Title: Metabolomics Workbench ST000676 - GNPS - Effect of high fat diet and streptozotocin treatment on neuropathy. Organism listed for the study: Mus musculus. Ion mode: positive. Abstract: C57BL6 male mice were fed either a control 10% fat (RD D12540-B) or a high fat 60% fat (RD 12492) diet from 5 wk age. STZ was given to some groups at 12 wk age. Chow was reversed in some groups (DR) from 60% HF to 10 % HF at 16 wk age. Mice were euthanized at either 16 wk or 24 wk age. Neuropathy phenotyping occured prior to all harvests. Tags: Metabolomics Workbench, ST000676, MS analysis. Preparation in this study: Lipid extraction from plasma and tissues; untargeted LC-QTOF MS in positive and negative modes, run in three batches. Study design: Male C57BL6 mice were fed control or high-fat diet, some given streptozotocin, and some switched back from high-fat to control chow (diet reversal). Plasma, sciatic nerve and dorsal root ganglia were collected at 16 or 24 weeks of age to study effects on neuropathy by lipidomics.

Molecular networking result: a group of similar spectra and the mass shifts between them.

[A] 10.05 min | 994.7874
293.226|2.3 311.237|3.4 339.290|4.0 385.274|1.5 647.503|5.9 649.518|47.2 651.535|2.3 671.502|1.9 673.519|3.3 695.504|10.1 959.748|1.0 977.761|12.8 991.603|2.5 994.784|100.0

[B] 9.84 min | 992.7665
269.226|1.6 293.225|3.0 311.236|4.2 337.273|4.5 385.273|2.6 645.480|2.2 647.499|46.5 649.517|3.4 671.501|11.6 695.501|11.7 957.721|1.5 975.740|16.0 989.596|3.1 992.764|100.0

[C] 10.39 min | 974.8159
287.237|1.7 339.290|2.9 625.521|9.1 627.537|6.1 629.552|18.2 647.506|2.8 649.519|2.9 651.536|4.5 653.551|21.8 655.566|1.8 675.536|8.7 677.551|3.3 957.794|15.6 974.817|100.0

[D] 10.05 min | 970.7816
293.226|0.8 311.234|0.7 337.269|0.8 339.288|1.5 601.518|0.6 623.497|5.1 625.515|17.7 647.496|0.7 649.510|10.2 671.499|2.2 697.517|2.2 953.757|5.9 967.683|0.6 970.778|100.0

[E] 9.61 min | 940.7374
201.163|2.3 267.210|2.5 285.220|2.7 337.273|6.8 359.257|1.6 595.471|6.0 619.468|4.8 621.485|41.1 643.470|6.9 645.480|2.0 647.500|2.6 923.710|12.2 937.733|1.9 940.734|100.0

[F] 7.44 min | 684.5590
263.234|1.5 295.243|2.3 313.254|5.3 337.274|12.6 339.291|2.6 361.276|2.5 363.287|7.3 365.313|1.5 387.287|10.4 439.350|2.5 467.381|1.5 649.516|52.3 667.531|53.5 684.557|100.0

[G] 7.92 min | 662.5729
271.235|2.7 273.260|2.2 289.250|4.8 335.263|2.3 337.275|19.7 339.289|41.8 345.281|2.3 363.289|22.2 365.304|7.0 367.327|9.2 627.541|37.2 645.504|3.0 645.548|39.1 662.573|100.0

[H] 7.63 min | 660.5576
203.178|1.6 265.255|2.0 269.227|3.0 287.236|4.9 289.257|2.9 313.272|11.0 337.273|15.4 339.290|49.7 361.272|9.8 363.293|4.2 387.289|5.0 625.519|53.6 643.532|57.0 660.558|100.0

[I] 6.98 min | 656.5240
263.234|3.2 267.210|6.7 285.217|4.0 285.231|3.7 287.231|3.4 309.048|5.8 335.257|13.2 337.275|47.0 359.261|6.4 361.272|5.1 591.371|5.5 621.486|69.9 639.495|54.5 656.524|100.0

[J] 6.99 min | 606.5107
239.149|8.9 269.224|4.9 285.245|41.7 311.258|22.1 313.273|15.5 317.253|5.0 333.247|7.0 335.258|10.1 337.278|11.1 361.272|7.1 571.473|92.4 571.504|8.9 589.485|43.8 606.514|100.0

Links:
G vs H: delta m/z 2.015, +H2
D vs H: delta m/z 310.224, +C22H30O
H vs J: delta m/z 54.047, +C4H6
F vs H: delta m/z 24.001, +C2
H vs I: delta m/z 4.034, +H4
A vs D: delta m/z 24.006, +C2
C vs D: delta m/z 4.034, +H4
E vs I: delta m/z 284.213, +C20H28O
A vs B: delta m/z 2.021, +H2

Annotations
H: diacylglycerol; DG 38:5; C41H70O5; [M+NH4]+. Only the total of carbons and double bonds is known.
G: Likely formula C41H72O5 ([M+NH4]+, ion C41H76NO5+). Likely class: Glycerolipids.
D: Composition C63H104NO6+; not identified further. Likely class: Glycerolipids.
J: Precursor ion composition C37H68NO5+; no structure assigned.
F: [M+NH4]+ of DG 40:7, C43H70O5 (rule-based lipid annotation).
I: DG 38:7, C41H66O5, [M+NH4]+; diacylglycerol by its class-specific fragments. Sum composition; the individual chains are not resolved.
A: triacylglycerol; TG 62:13; C65H100O6; [M+NH4]+.
C: Composition C63H108NO6+; not identified further. Likely class: Glycerolipids.
E: triacylglycerol; TG 58:12; C61H94O6; [M+NH4]+.
B: [M+NH4]+ of TG 62:14, C65H98O6 (rule-based lipid annotation). Sum composition; the individual chains are not resolved.
